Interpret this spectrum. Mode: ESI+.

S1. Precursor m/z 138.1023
strong [> 50 %]: m/z 138.1025 [precursor]
medium [15–50 %]: m/z 56.0501 [C3H6N+]; 69.0453 [C3H5N2+]; 83.0609 [C4H7N2+]; 95.0608 [C5H7N2+]; 97.0764 [C5H9N2+]; 111.0556; 121.0761 [C7H9N2+]
weak [≤ 15 %]: m/z 70.0656 [C4H8N+]; 80.0501 [C5H6N+]; 93.0452 [C5H5N2+]; 94.0656 [C6H8N+]; 96.0560 [C4H6N3+]; 120.0557
Identity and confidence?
The ion is C7H12N3+. RT = 944 s

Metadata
Source: Arabidopsis thaliana
Instrument: Q Exactive
Time: 0 h after wounding
Treatment: wounding
Genotype: wild type (Col)
Setting: far-red enriched light
Material: leaves
Extract: methanol-water (1:1)
Method: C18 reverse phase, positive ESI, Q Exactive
Dataset: Athaliana WT mutant 0-6h positive mode
MassIVE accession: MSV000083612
